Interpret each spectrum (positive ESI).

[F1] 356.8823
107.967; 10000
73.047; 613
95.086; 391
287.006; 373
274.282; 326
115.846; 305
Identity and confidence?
No annotation. It comes off at 971 s. Collision energy 30.

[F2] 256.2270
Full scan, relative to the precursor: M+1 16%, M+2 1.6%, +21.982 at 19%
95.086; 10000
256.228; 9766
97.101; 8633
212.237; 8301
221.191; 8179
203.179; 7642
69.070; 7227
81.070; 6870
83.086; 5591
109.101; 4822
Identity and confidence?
Assigned ions: 221.191 C15H25O+, 212.237 C14H30N+, 203.179 C15H23+, 97.101 C7H13+, 95.086 C7H11+, 69.070 C5H9+. The ion is C15H30NO2+. Confidence 0.99. It comes off at 971 s. Collision energy 30.

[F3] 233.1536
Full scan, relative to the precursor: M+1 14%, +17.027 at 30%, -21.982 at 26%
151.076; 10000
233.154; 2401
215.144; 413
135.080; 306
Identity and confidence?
The ion is C15H21O2+. Confidence 0.99. It comes off at 974 s. Collision energy 30.

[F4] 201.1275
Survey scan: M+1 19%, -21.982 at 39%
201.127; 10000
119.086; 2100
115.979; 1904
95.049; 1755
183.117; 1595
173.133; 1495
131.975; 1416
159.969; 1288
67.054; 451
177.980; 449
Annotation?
Main product ions: 183.117 C14H15+, 173.133 C13H17+, 119.086 C9H11+, 95.049 C6H7O+, 67.054 C5H7+. The ion is C14H17O+. Class: Benzene and substituted derivatives. Confidence 0.97. It comes off at 976 s. Collision energy 30.

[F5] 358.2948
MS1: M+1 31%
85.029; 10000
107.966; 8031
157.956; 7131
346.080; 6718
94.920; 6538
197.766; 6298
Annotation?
Not annotated. It comes off at 976 s. Collision energy 30.

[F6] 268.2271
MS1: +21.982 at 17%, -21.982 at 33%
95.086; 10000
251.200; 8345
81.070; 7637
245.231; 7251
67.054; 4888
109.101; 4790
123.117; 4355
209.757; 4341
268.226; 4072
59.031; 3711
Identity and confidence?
Main product ions: 251.200 C16H27O2+, 95.086 C7H11+. The ion is C16H30NO2+. Confidence 0.99. It comes off at 980 s. Collision energy 30.

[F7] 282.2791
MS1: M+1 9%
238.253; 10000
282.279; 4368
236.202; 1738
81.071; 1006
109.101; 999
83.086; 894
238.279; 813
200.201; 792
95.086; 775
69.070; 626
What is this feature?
Fragments: 238.253 C16H32N+, 200.201 C12H26NO+, 109.101 C8H13+, 95.086 C7H11+, 83.086 C6H11+, 81.071 C6H9+. The ion is C18H36NO+. Confidence 1.00. It comes off at 983 s. Collision energy 30.

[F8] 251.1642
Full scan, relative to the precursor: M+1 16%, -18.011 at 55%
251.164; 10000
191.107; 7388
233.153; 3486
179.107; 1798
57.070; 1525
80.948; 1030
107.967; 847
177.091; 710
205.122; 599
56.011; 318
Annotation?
Main product ions: 233.153 C15H21O2+, 191.107 C12H15O2+, 179.107 C11H15O2+. The ion is C15H23O3+. Confidence 1.00. It comes off at 984 s. Collision energy 30.

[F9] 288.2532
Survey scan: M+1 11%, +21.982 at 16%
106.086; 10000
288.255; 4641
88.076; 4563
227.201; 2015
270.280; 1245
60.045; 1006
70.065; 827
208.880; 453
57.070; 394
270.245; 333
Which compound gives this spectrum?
Fragments: 227.201 C14H27O2+, 106.086 C4H12NO2+, 88.076 C4H10NO+, 70.065 C4H8N+, 57.070 C4H9+. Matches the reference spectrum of Lauryl diethanolamide. Formula C16H33NO3, ion [M+H]+, structure CCCCCCCCCCCC(=O)N(CCO)CCO. Chain, branch and double-bond positions are not determined. It comes off at 984 s. Collision energy 30.

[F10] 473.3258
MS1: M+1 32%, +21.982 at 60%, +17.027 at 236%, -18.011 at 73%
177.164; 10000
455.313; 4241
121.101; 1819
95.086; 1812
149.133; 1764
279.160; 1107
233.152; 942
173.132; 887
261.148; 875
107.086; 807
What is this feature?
Peaks explained: 279.160 C16H23O4+, 177.164 C13H21+, 173.132 C13H17+, 149.133 C11H17+, 121.101 C9H13+, 95.086 C7H11+. The ion is C29H45O5+. Class: Prenol lipids. Confidence 0.98. It comes off at 985 s. Collision energy 30.

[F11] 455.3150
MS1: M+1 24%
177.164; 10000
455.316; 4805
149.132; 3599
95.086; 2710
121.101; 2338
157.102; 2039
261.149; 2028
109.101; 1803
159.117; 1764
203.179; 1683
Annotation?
Peaks explained: 261.149 C16H21O3+, 177.164 C13H21+, 157.102 C12H13+, 149.132 C11H17+, 121.101 C9H13+, 95.086 C7H11+. The ion is C29H43O4+. Confidence 1.00. Co-elutes with F10, which gives this ion as a fragment: possibly formed in the source. It comes off at 986 s. Collision energy 30.

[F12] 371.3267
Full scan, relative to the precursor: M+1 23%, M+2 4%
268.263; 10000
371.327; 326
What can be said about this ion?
The ion is C21H43N2O3+. Class: Carboxylic acids and derivatives. Confidence 1.00. It comes off at 987 s. Collision energy 30.

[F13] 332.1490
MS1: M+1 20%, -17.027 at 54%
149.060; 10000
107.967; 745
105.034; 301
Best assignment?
The ion is C18H22NO5+. Confidence 0.95. It comes off at 989 s. Collision energy 30.
Possible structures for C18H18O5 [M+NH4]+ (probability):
Diethylene glycol dibenzoate, O=C(OCCOCCOC(=O)c1ccccc1)c1ccccc1 0.30
something else 0.70

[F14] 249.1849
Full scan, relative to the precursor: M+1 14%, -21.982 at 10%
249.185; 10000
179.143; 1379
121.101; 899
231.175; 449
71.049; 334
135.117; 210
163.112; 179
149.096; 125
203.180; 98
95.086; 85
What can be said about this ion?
Fragments: 231.175 C16H23O+, 179.143 C12H19O+, 121.101 C9H13+, 71.049 C4H7O+. The ion is C16H25O2+. Confidence 0.99. It comes off at 991 s. Collision energy 30.

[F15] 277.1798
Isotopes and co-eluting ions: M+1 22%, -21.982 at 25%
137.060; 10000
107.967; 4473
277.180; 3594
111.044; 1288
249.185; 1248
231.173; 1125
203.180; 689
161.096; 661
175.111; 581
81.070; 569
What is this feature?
Fragment formulas: 137.060 C8H9O2+, 111.044 C6H7O2+. The ion is C17H25O3+. Confidence 1.00. It comes off at 992 s. Collision energy 30.

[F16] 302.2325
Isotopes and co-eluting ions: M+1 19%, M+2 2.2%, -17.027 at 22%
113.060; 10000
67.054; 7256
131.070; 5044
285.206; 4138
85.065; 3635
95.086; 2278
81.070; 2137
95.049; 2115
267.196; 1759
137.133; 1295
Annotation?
Fragment formulas: 113.060 C6H9O2+, 67.054 C5H7+. The ion is C16H32NO4+. Confidence 1.00. It comes off at 993 s. Collision energy 30.

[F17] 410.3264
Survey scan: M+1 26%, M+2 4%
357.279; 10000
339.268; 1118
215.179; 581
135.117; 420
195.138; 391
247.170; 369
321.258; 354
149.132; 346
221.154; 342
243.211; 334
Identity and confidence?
Peaks explained: 357.279 C24H37O2+, 339.268 C24H35O+, 215.179 C16H23+, 135.117 C10H15+. [M+NH4]+ of C24H40O4: ChenoDeoxyCholic acid, CC(CCC(=O)O)C1CCC2C3C(O)CC4CC(O)CCC4(C)C3CCC12C, or an isomer much like it. Confidence 0.94. It comes off at 993 s. Collision energy 30.
Possible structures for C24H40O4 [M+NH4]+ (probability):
Deoxycholic acid, CC(CCC(=O)O)C1CCC2C3CCC4CC(O)CCC4(C)C3CC(O)C12C 0.30
ChenoDeoxyCholic acid, CC(CCC(=O)O)C1CCC2C3C(O)CC4CC(O)CCC4(C)C3CCC12C 0.11
Hyodeoxycholic acid, CC(CCC(=O)O)C1CCC2C3CC(O)C4CC(O)CCC4(C)C3CCC12C 0.09
11beta,12beta-Dihydroxy-5beta-cholan-24-oic Acid, CC(CCC(=O)O)C1CCC2C3CCC4CCCCC4(C)C3C(O)C(O)C12C 0.05
CC(CCC(=O)O)C1CCC2C3CCC4CC(O)CCC4(C)C3C(O)CC12C 0.05
something else 0.40

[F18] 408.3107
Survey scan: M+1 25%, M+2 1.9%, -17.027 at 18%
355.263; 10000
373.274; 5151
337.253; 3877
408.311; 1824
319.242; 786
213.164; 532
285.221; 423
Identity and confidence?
Peaks explained: 373.274 C24H37O3+, 355.263 C24H35O2+, 337.253 C24H33O+. The ion is C24H42NO4+. Class: Steroids and steroid derivatives. Confidence 1.00. It comes off at 993 s. Collision energy 30.

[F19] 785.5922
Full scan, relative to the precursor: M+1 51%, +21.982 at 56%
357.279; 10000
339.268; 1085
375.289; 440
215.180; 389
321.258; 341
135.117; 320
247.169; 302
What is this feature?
Assigned ions: 375.289 C24H39O3+, 357.279 C24H37O2+, 339.268 C24H35O+. The ion is C48H81O8+. Confidence 1.00. It comes off at 994 s. Collision energy 30.
Possible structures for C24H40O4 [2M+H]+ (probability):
Deoxycholic acid, CC(CCC(=O)O)C1CCC2C3CCC4CC(O)CCC4(C)C3CC(O)C12C 0.30
ChenoDeoxyCholic acid, CC(CCC(=O)O)C1CCC2C3C(O)CC4CC(O)CCC4(C)C3CCC12C 0.14
Hyodeoxycholic acid, CC(CCC(=O)O)C1CCC2C3CC(O)C4CC(O)CCC4(C)C3CCC12C 0.07
1beta,3alpha-Dihydroxy-5beta-cholan-24-oic Acid, CC(CCC(=O)O)C1CCC2C3CCC4CC(O)CC(O)C4(C)C3CCC12C 0.04
CC(CCC(=O)O)C1CCC2C3CCC4CC(O)CCC4(C)C3C(O)CC12C 0.04
something else 0.41

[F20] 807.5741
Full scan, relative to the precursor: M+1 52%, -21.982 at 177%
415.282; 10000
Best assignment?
The ion is C48H80NaO8+. Class: Steroids and steroid derivatives. Confidence 0.99. It comes off at 994 s. Collision energy 30.

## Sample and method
Instrument: Thermo Q Exactive Orbitrap
Study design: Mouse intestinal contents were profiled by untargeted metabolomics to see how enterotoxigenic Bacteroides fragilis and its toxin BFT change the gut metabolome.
Run type: pooled QC
Sample: chromatography: Reversed phase; Thermo Hypersil GOLD aQ (100 x 2.1mm,1.9um); material: Feces
Title: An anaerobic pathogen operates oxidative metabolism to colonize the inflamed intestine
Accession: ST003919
